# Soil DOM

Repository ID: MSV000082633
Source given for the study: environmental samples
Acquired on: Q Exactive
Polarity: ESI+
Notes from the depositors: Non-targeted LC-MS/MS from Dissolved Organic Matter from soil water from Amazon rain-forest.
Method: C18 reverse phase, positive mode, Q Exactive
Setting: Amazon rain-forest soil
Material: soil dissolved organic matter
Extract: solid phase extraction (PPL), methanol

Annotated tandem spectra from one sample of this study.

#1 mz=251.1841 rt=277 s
99.080: 4 "C6H11O+" / 117.091: 100 "C6H13O2+" / 135.100: 2 / 149.095: 3 / 163.038: 2 / 163.075: 3 / 173.058: 2 / 175.132: 12 "C9H19O3+ (C3H8O2 lost)" / 177.090: 4 / 191.033: 4 / 191.069: 4 / 193.143: 2 / 205.085: 3 / 233.044: 6 / 251.184: 19 "C12H27O5+ (precursor)"
Annotation: C12H27O5+; most likely C12H26O5 as [M+H]+. No structure assigned. Likely class: Organooxygen compounds.
Candidates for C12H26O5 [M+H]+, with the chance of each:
CC(O)COCC(C)OC(C)COCC(C)O, p=0.29
Tetrapropylene glycol, CC(O)COC(C)COC(C)COC(C)CO, p=0.18
CC(O)COC(C)COCC(C)OCC(C)O, p=0.17
1-[2-[2-(2-hydroxypropoxy)propoxy]propoxy]propan-2-ol, CC(O)COCC(C)OCC(C)OCC(C)O, p=0.09
3-[3-[3-(3-hydroxypropoxy)propoxy]propoxy]propan-1-ol, OCCCOCCCOCCCOCCCO, p=0.09
other, p=0.18

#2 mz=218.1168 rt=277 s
174.091: 10 "C11H12NO+ (C2H4O lost)" / 176.971: 2 / 202.085: 31 "C12H12NO2+ (CH4 lost)" / 203.093: 100 "C12H13NO2+•" / 218.117: 90 "C13H16NO2+ (precursor)"
Annotation: Composition C13H16NO2+; not identified further.
Candidates, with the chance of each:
6,7-dimethoxy-1,2-dimethylisoquinolin-2-ium, COc1cc2cc[n+](C)c(C)c2cc1OC as [M]+, p=0.09
6,7-dimethoxy-1,3-dimethylisoquinoline, COc1cc2cc(C)nc(C)c2cc1OC as [M+H]+, p=0.07
other, p=0.84

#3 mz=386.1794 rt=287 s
163.074: 12 "C10H11O2+" / 201.091: 13 "C13H13O2+" / 203.106: 14 "C13H15O2+" / 213.089: 14 / 217.122: 25 "C14H17O2+" / 231.101: 13 / 245.116: 36 "C15H17O3+" / 255.101: 22 "C16H15O3+" / 263.128: 13 / 273.111: 42 "C16H17O4+" / 277.105: 14 "C15H17O5+" / 287.126: 27 "C17H19O4+ (CH9NO4 lost)" / 291.120: 41 / 301.105: 28 "C17H17O5+ (CH11NO3 lost)" / 305.100: 33 "C16H17O6+ (C2H11NO2 lost)" / 305.137: 55 "C17H21O5+ (CH7NO3 lost)" / 315.121: 26 "C18H19O5+ (H9NO3 lost)" / 319.116: 28 "C17H19O6+ (CH9NO2 lost)" / 323.112: 27 "C16H19O7+ (C2H9NO lost)" / 323.148: 30 "C17H23O6+ (CH5NO2 lost)" / 333.098: 13 / 333.132: 68 "C18H21O6+ (2 H2O + NH3 lost)" / 337.127: 14 "C17H21O7+ (CH7NO lost)" / 342.204: 13 / 351.105: 30 / 351.142: 100 "C18H23O7+ (H2O + NH3 lost)" / 369.115: 23 / 369.155: 23
Annotation: C18H28NO8+; most likely C18H24O8 as [M+NH4]+. No structure assigned.

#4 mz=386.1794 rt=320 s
201.127: 12 "C14H17O+" / 203.105: 12 "C13H15O2+" / 213.090: 12 / 227.106: 24 "C15H15O2+" / 229.121: 13 "C15H17O2+" / 231.064: 10 / 231.100: 11 / 245.116: 42 "C15H17O3+" / 255.100: 20 "C16H15O3+" / 257.117: 39 "C16H17O3+" / 263.127: 12 "C15H19O4+" / 273.110: 52 / 277.143: 12 "C16H21O4+" / 287.127: 10 "C17H19O4+ (CH9NO4 lost)" / 291.120: 43 / 301.106: 41 "C17H17O5+ (CH11NO3 lost)" / 305.138: 57 "C17H21O5+ (CH7NO3 lost)" / 309.132: 21 "C16H21O6+ (C2H7NO2 lost)" / 319.082: 10 / 319.116: 59 "C17H19O6+ (CH9NO2 lost)" / 323.110: 10 "C16H19O7+ (C2H9NO lost)" / 323.146: 37 / 333.132: 52 "C18H21O6+ (2 H2O + NH3 lost)" / 337.127: 20 "C17H21O7+ (CH7NO lost)" / 351.104: 15 / 351.142: 100 "C18H23O7+ (H2O + NH3 lost)" / 351.180: 10 / 369.153: 37 "C18H25O8+ (NH3 lost)"
Annotation: C18H28NO8+; most likely C18H24O8 as [M+NH4]+. No structure assigned.

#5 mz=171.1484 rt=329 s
83.085: 13 "C6H11+ (C3H8N2O lost)" / 88.952: 4 / 89.071: 76 "C3H9N2O+ (C6H10 lost)" / 97.007: 3 / 120.023: 2 / 130.007: 3 / 148.018: 4 / 171.148: 100 "C9H19N2O+ (precursor)"
Annotation: C9H19N2O+; most likely C9H18N2O as [M+H]+. No structure assigned.
Candidates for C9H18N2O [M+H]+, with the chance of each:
2-amino-N-cyclohexylpropanamide, CC(N)C(=O)NC1CCCCC1, p=0.08
2-(methylamino)-N-(1-methylcyclopentyl)acetamide, CNCC(=O)NC1(C)CCCC1, p=0.04
1-Cyclohexyl-3-ethylurea, CCNC(=O)NC1CCCCC1, p=0.04
other, p=0.84

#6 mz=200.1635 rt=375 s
79.054: 6 "C6H7+" / 81.070: 100 "C6H9+" / 83.049: 2 / 83.085: 7 "C6H11+" / 85.065: 46 "C5H9O+" / 88.968: 2 / 91.054: 9 "C7H7+" / 93.070: 2 / 95.085: 90 "C7H11+" / 97.065: 6 "C6H9O+" / 97.101: 2 / 99.080: 10 "C6H11O+" / 105.070: 12 "C8H9+ (C3H13NO2 lost)" / 107.085: 7 "C8H11+ (C3H11NO2 lost)" / 119.085: 15 "C9H11+ (C2H11NO2 lost)" / 121.101: 14 "C9H13+ (C2H9NO2 lost)" / 123.116: 17 "C9H15+ (C2H7NO2 lost)" / 125.002: 2 / 128.950: 8 / 135.116: 2 / 137.132: 8 "C10H17+ (CH5NO2 lost)" / 146.961: 7 / 147.116: 56 "C11H15+ (2 H2O + NH3 lost)" / 158.961: 5 / 165.127: 37 "C11H17O+ (H2O + NH3 lost)" / 183.137: 22 "C11H19O2+ (NH3 lost)" / 200.164: 7 "C11H22NO2+ (precursor)"
Annotation: Composition C11H22NO2+; not identified further.

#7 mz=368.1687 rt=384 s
133.064: 6 "C9H9O+" / 151.075: 20 "C9H11O2+" / 211.111: 15 "C15H15O+" / 217.121: 5 "C14H17O2+" / 227.070: 9 / 227.106: 6 "C15H15O2+" / 229.121: 4 "C15H17O2+" / 239.106: 16 "C16H15O2+" / 241.121: 4 "C16H17O2+" / 244.108: 15 "C15H16O3+•" / 245.115: 23 "C15H17O3+" / 255.101: 43 "C16H15O3+" / 257.116: 14 "C16H17O3+" / 259.095: 4 "C15H15O4+" / 271.131: 5 "C17H19O3+ (CH7NO4 lost)" / 273.111: 56 "C16H17O4+ (C2H9NO3 lost)" / 283.094: 26 "C17H15O4+ (CH11NO3 lost)" / 287.126: 12 "C17H19O4+ (CH7NO3 lost)" / 289.176: 4 / 301.105: 88 "C17H17O5+ (CH9NO2 lost)" / 301.139: 4 / 305.137: 6 "C17H21O5+ (CH5NO2 lost)" / 315.121: 11 "C18H19O5+ (2 H2O + NH3 lost)" / 319.080: 5 / 319.116: 100 "C17H19O6+ (CH7NO lost)" / 333.131: 34 "C18H21O6+ (H2O + NH3 lost)" / 333.169: 11 / 351.142: 13 "C18H23O7+ (NH3 lost)"
Annotation: C18H26NO7+; most likely C18H22O7 as [M+NH4]+. No structure assigned.

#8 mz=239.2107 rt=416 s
75.055: 11 "C2H7N2O+" / 83.085: 1 "C6H11+" / 157.133: 17 "C8H17N2O+ (C6H10 lost)" / 239.211: 100 "C14H27N2O+ (precursor)"
Annotation: C14H27N2O+; most likely C14H26N2O as [M+H]+. No structure assigned.

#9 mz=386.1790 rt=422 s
109.101: 4 "C8H13+" / 185.095: 6 "C13H13O+" / 199.110: 11 "C14H15O+" / 203.106: 16 "C13H15O2+" / 217.122: 15 "C14H17O2+" / 227.106: 13 "C15H15O2+" / 229.121: 7 "C15H17O2+" / 231.137: 11 "C15H19O2+" / 233.117: 6 "C14H17O3+" / 245.116: 38 "C15H17O3+" / 249.148: 7 "C15H21O3+" / 259.131: 26 / 263.127: 13 "C15H19O4+" / 273.111: 12 "C16H17O4+" / 275.126: 21 "C16H19O4+" / 277.143: 17 "C16H21O4+" / 287.126: 7 "C17H19O4+ (CH9NO4 lost)" / 289.142: 100 "C17H21O4+ (CH7NO4 lost)" / 291.121: 44 "C16H19O5+ (C2H9NO3 lost)" / 291.154: 6 / 301.107: 7 "C17H17O5+ (CH11NO3 lost)" / 305.137: 71 "C17H21O5+ (CH7NO3 lost)" / 319.117: 5 "C17H19O6+ (CH9NO2 lost)" / 323.147: 70 "C17H23O6+ (CH5NO2 lost)" / 337.127: 5 "C17H21O7+ (CH7NO lost)" / 351.142: 83 "C18H23O7+ (H2O + NH3 lost)" / 351.181: 8 / 354.161: 4
Annotation: C18H28NO8+; most likely C18H24O8 as [M+NH4]+. No structure assigned.
Candidates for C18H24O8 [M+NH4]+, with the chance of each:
CCCC1CC(C(=O)O)=C(C(=O)O)CC(CC)CC(C(=O)O)=C1C(=O)O, p=0.07
CC1C(=O)OC2CC34C5OC(=O)C3(OC(O)C4C(C(C)(C)C)C5O)C21O, p=0.07
other, p=0.86

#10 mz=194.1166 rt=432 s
107.049: 4 "C7H7O+ (C4H9NO lost)" / 130.016: 1 / 135.043: 51 "C8H7O2+ (C3H9N lost)" / 152.106: 6 "C9H14NO+ (C2H2O lost)" / 180.102: 4 "C10H14NO2+ (CH2 lost)" / 194.117: 100 "C11H16NO2+ (precursor)"
Annotation: Composition C11H16NO2+; not identified further.
Candidates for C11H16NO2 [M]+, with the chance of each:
(4-carboxyphenyl)methyl-trimethylazanium, C[N+](C)(C)Cc1ccc(C(=O)O)cc1, p=0.15
C[N+](C)(C)CC(=O)c1ccc(O)cc1 (in silico), p=0.07
other, p=0.78

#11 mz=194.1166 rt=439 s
107.049: 3 "C7H7O+ (C4H9NO lost)" / 130.016: 2 / 135.043: 48 "C8H7O2+ (C3H9N lost)" / 194.117: 100 "C11H16NO2+ (precursor)"
Annotation: Composition C11H16NO2+; not identified further.

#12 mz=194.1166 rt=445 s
107.049: 4 "C7H7O+ (C4H9NO lost)" / 130.016: 2 / 135.043: 53 "C8H7O2+ (C3H9N lost)" / 149.059: 1 / 180.010: 4 / 194.116: 100 "C11H16NO2+ (precursor)"
Annotation: Composition C11H16NO2+; not identified further.

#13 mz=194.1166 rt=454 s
107.049: 4 "C7H7O+ (C4H9NO lost)" / 130.016: 1 / 135.043: 51 "C8H7O2+ (C3H9N lost)" / 194.117: 100 "C11H16NO2+ (precursor)"
Annotation: Composition C11H16NO2+; not identified further.

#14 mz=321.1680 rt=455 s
105.069: 6 "C8H9+" / 119.085: 6 "C9H11+" / 157.101: 6 "C12H13+" / 161.095: 8 "C11H13O+" / 171.115: 5 "C13H15+" / 173.096: 7 "C12H13O+" / 174.126: 5 / 187.075: 8 "C12H11O2+" / 201.089: 6 "C13H13O2+" / 201.126: 7 "C14H17O+" / 215.070: 17 / 215.107: 7 / 215.142: 17 "C15H19O+" / 217.049: 92 / 217.159: 6 "C15H21O+" / 229.085: 8 / 229.121: 8 "C15H17O2+ (C3H8O3 lost)" / 233.080: 7 "C13H13O4+ (C5H12O lost)" / 233.153: 6 "C15H21O2+ (C3H4O3 lost)" / 243.100: 7 "C15H15O3+ (C3H10O2 lost)" / 243.137: 36 "C16H19O2+ (C2H6O3 lost)" / 257.152: 6 "C17H21O2+ (CH2O2 + H2O lost)" / 261.148: 25 "C16H21O3+ (C2H4O2 lost)" / 271.130: 35 / 289.106: 36 / 289.142: 100 "C17H21O4+ (CH4O lost)" / 303.157: 64 "C18H23O4+ (H2O lost)" / 321.164: 38
Annotation: Composition C18H25O5+; not identified further.

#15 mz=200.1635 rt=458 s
79.054: 7 "C6H7+" / 81.070: 100 "C6H9+" / 83.049: 3 / 83.085: 6 "C6H11+" / 85.065: 53 "C5H9O+" / 91.054: 10 "C7H7+" / 93.070: 5 "C7H9+" / 95.085: 97 "C7H11+" / 97.064: 8 "C6H9O+" / 97.101: 3 / 99.080: 9 "C6H11O+" / 105.069: 15 "C8H9+ (C3H13NO2 lost)" / 107.085: 7 "C8H11+ (C3H11NO2 lost)" / 119.085: 15 "C9H11+ (C2H11NO2 lost)" / 121.101: 14 "C9H13+ (C2H9NO2 lost)" / 123.080: 3 / 123.116: 17 "C9H15+ (C2H7NO2 lost)" / 127.075: 2 / 135.116: 3 / 137.132: 9 "C10H17+ (CH5NO2 lost)" / 147.116: 62 "C11H15+ (2 H2O + NH3 lost)" / 165.127: 45 "C11H17O+ (H2O + NH3 lost)" / 183.137: 22 "C11H19O2+ (NH3 lost)" / 200.164: 10 "C11H22NO2+ (precursor)"
Annotation: Composition C11H22NO2+; not identified further.

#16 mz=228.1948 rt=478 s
81.070: 43 "C6H9+" / 83.085: 31 "C6H11+" / 85.065: 6 "C5H9O+" / 91.054: 6 "C7H7+" / 93.070: 12 "C7H9+" / 95.085: 100 "C7H11+" / 97.064: 11 "C6H9O+" / 97.101: 28 "C7H13+" / 99.080: 5 "C6H11O+" / 105.070: 7 "C8H9+" / 107.085: 10 "C8H11+" / 109.101: 64 "C8H13+" / 111.080: 8 "C7H11O+" / 111.116: 5 "C8H15+" / 119.085: 20 "C9H11+" / 121.100: 8 "C9H13+" / 123.080: 6 "C8H11O+" / 123.116: 10 "C9H15+" / 133.101: 27 "C10H13+ (C3H13NO2 lost)" / 137.095: 10 / 147.116: 11 "C11H15+ (C2H11NO2 lost)" / 149.132: 6 "C11H17+ (C2H9NO2 lost)" / 151.148: 12 "C11H19+ (C2H7NO2 lost)" / 175.147: 68 "C13H19+ (2 H2O + NH3 lost)" / 179.070: 14 / 193.158: 33 "C13H21O+ (H2O + NH3 lost)" / 211.168: 8 "C13H23O2+ (NH3 lost)" / 228.194: 12 "C13H26NO2+ (precursor)"
Annotation: Composition C13H26NO2+; not identified further. Likely class: Fatty Acyls.

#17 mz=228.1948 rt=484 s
79.054: 5 "C6H7+" / 81.070: 42 "C6H9+" / 83.085: 36 "C6H11+" / 85.065: 6 "C5H9O+" / 91.054: 4 "C7H7+" / 93.070: 13 "C7H9+" / 95.085: 100 "C7H11+" / 97.064: 9 "C6H9O+" / 97.101: 28 "C7H13+" / 105.070: 7 "C8H9+" / 107.085: 8 "C8H11+" / 109.101: 63 "C8H13+" / 111.080: 10 "C7H11O+" / 111.116: 5 "C8H15+" / 119.085: 18 "C9H11+" / 121.101: 5 "C9H13+" / 123.080: 4 "C8H11O+" / 123.116: 9 "C9H15+" / 133.101: 21 "C10H13+ (C3H13NO2 lost)" / 135.116: 6 "C10H15+ (C3H11NO2 lost)" / 137.096: 8 / 147.116: 11 "C11H15+ (C2H11NO2 lost)" / 149.132: 7 "C11H17+ (C2H9NO2 lost)" / 151.148: 12 "C11H19+ (C2H7NO2 lost)" / 175.147: 72 "C13H19+ (2 H2O + NH3 lost)" / 193.158: 30 "C13H21O+ (H2O + NH3 lost)" / 211.168: 10 "C13H23O2+ (NH3 lost)" / 228.195: 14 "C13H26NO2+ (precursor)"
Annotation: Composition C13H26NO2+; not identified further. Likely class: Fatty Acyls.

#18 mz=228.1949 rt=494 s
79.054: 5 "C6H7+" / 81.070: 44 "C6H9+" / 83.085: 38 "C6H11+" / 85.065: 5 "C5H9O+" / 91.054: 6 "C7H7+" / 93.070: 12 "C7H9+" / 95.085: 100 "C7H11+" / 97.064: 9 "C6H9O+" / 97.101: 29 "C7H13+" / 105.069: 8 "C8H9+" / 107.085: 9 "C8H11+" / 109.101: 66 "C8H13+" / 111.080: 11 "C7H11O+" / 111.117: 5 "C8H15+" / 119.085: 20 "C9H11+" / 121.101: 6 "C9H13+" / 123.080: 5 "C8H11O+" / 123.116: 8 "C9H15+" / 133.101: 24 "C10H13+ (C3H13NO2 lost)" / 135.116: 7 "C10H15+ (C3H11NO2 lost)" / 137.096: 9 / 147.116: 13 "C11H15+ (C2H11NO2 lost)" / 149.132: 9 "C11H17+ (C2H9NO2 lost)" / 151.148: 14 "C11H19+ (C2H7NO2 lost)" / 175.147: 84 "C13H19+ (2 H2O + NH3 lost)" / 193.158: 34 "C13H21O+ (H2O + NH3 lost)" / 211.169: 10 "C13H23O2+ (NH3 lost)" / 228.195: 14 "C13H26NO2+ (precursor)"
Annotation: Composition C13H26NO2+; not identified further. Likely class: Fatty Acyls.

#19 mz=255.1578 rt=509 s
95.085: 4 / 109.101: 16 "C8H13+" / 111.080: 3 / 125.095: 3 / 130.158: 3 / 135.080: 3 / 137.096: 6 "C9H13O+" / 139.075: 10 "C8H11O2+" / 149.132: 9 "C11H17+" / 151.148: 10 "C11H19+" / 153.090: 3 / 167.142: 7 "C11H19O+ (C3H4O3 lost)" / 191.142: 3 / 193.158: 4 "C13H21O+ (CH2O3 lost)" / 195.137: 100 "C12H19O2+ (C2H4O2 lost)" / 199.095: 2 / 255.157: 27 "C14H23O4+ (precursor)"
Annotation: C14H23O4+; most likely C14H22O4 as [M+H]+. No structure assigned.

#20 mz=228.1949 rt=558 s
79.054: 6 "C6H7+" / 81.070: 42 "C6H9+" / 83.085: 34 "C6H11+" / 85.064: 5 "C5H9O+" / 91.054: 6 "C7H7+" / 93.069: 12 "C7H9+" / 95.085: 100 "C7H11+" / 97.064: 9 "C6H9O+" / 97.101: 28 "C7H13+" / 105.069: 7 "C8H9+" / 107.085: 8 "C8H11+" / 109.101: 66 "C8H13+" / 111.080: 11 "C7H11O+" / 111.116: 4 "C8H15+" / 119.085: 19 "C9H11+" / 121.101: 6 "C9H13+" / 123.080: 5 "C8H11O+" / 123.116: 8 "C9H15+" / 133.100: 23 "C10H13+ (C3H13NO2 lost)" / 135.116: 7 "C10H15+ (C3H11NO2 lost)" / 137.095: 9 / 147.116: 13 "C11H15+ (C2H11NO2 lost)" / 149.132: 7 "C11H17+ (C2H9NO2 lost)" / 151.147: 12 "C11H19+ (C2H7NO2 lost)" / 175.147: 70 "C13H19+ (2 H2O + NH3 lost)" / 193.158: 29 "C13H21O+ (H2O + NH3 lost)" / 211.168: 9 "C13H23O2+ (NH3 lost)" / 228.195: 13 "C13H26NO2+ (precursor)"
Annotation: Composition C13H26NO2+; not identified further. Likely class: Fatty Acyls.

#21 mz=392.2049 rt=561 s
149.023: 6 "C8H5O3+" / 253.159: 5 / 269.152: 15 "C18H21O2+" / 279.137: 5 "C19H19O2+" / 297.147: 60 "C19H21O3+ (C2H9NO3 lost)" / 307.132: 4 / 311.161: 3 / 325.142: 91 "C20H21O4+ (CH9NO2 lost)" / 343.153: 100 "C20H23O5+ (CH7NO lost)" / 375.179: 6 "C21H27O6+ (NH3 lost)"
Annotation: C21H30NO6+; most likely C21H26O6 as [M+NH4]+. No structure assigned.

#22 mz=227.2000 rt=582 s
81.070: 25 "C6H9+" / 83.085: 26 "C6H11+" / 85.065: 16 "C5H9O+" / 90.976: 35 / 93.070: 6 "C7H9+" / 95.085: 100 "C7H11+" / 97.101: 4 "C7H13+" / 99.080: 11 "C6H11O+" / 107.085: 35 "C8H11+" / 109.101: 89 "C8H13+" / 111.116: 4 "C8H15+" / 116.107: 3 / 121.101: 72 "C9H13+" / 123.116: 39 "C9H15+" / 124.021: 10 / 125.095: 3 / 127.111: 11 "C8H15O+" / 135.116: 47 / 139.111: 4 / 149.132: 56 "C11H17+ (C3H10O2 lost)" / 151.148: 95 "C11H19+ (C3H8O2 lost)" / 153.127: 4 / 167.141: 4 / 181.122: 3 / 186.185: 37 / 191.179: 82 "C14H23+ (2 H2O lost)" / 209.190: 3 / 227.200: 15 "C14H27O2+ (precursor)"
Annotation: C14H27O2+; most likely C14H26O2 as [M+H]+. No structure assigned.
